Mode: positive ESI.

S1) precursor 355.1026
strong (>30%): 163.039 [C9H7O3+]
medium (5-30%): 135.045 [C8H7O2+] 145.029 [C9H5O2+] 164.043
weak (<5%): 117.034 [C8H5O+]
Identity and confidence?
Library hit: Chlorogenic Acid; C16H18O9; [M+H]+; O=C(C=Cc1ccc(O)c(O)c1)OC1CC(O)(C(=O)O)CC(O)C1O. The spectrum does not separate it from Cryptochlorogenic acid (O=C(C=Cc1ccc(O)c(O)c1)OC1C(O)CC(O)(C(=O)O)CC1O). tR 152 s.

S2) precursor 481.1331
strong (>30%): 181.050 [C9H9O4+] 317.067 [C16H13O7+]
medium (5-30%): 223.060 [C11H11O5+] 139.040 [C7H7O3+] 318.068 182.053 349.095 [C17H17O8+] 331.081 195.030 [C9H7O5+]
weak (<5%): 177.020
Annotation?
Likely formula C22H24O12 ([M+H]+, ion C22H25O12+). tR 180 s.

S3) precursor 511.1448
strong (>30%): 181.050 [C9H9O4+] 223.060
medium (5-30%): 349.092 139.039 [C7H7O3+] 182.054 195.029 [C9H7O5+]
weak (<5%): 224.065 331.083 [C17H15O7+] 247.061 [C13H11O5+] 195.066
Annotation?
Likely formula C23H26O13 ([M+H]+, ion C23H27O13+). tR 193 s.
Structure candidates for C23H26O13 [M+H]+, most likely first: 10% COc1cc(C(=O)C(=Cc2c(O)cc(O)cc2O)OC2OC(CO)C(O)C(O)C2O)cc(OC)c1O; 90% not listed

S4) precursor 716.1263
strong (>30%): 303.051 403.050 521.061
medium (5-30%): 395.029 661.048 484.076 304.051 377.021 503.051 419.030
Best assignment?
Unassigned. tR 205 s.

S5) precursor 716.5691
strong (>30%): 536.504 [C34H66NO3+] 537.508 554.515 [C34H68NO4+]
medium (5-30%): 282.280 [C18H36NO+] 555.520 272.259 [C16H34NO2+] 264.268 538.509 518.493
weak (<5%): 300.288
What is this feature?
Likely formula C40H77NO9 ([M+H]+, ion C40H78NO9+). Class: Sphingolipids. tR 581 s.

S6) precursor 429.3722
strong (>30%): 165.092 [C10H13O2+]
medium (5-30%): 205.124 [C13H17O2+] 163.112 [C11H15O+] 177.092 [C11H13O2+] 191.106 149.097 [C10H13O+] 429.373 [precursor] 166.095 175.110 219.138 [C14H19O2+]
Which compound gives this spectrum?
The ion is C29H49O2+. Class: Prenol lipids. tR 609 s.
Structure candidates for C29H48O2 [M+H]+, most likely first: 26% Cc1c(C)c2c(c(C)c1O)CCC(C)(C=CCC(C)CCCC(C)CCCC(C)C)O2; 74% not listed

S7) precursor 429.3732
strong (>30%): 165.091 [C10H13O2+]
medium (5-30%): 205.122 191.107 [C12H15O2+] 429.374 [precursor] 177.092 [C11H13O2+] 166.096 164.084 [C10H12O2+•] 163.113 [C11H15O+] 219.136 175.112 [C12H15O+]
What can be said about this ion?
The ion is C29H49O2+. Class: Prenol lipids. tR 641 s.
Structure candidates for C29H48O2 [M+H]+, most likely first: 26% Cc1c(C)c2c(c(C)c1O)CCC(C)(C=CCC(C)CCCC(C)CCCC(C)C)O2; 74% not listed

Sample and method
Source given for the study: food metagenome
Mass spectrometer: maXis
Study design: Untargeted LC-MS/MS metabolomics of simple and complex foods extracted in ethanol, part of a global food survey (plate 1). Samples were run at different dilutions alongside solvent blanks and standard mixes.
Preparation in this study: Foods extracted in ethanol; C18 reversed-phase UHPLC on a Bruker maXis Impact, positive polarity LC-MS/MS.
Extract: ethanol
Method: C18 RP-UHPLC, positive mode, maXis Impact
Dose: 25x dilution
Material: food
Data set: FOOD Project - Plate 1
Tags: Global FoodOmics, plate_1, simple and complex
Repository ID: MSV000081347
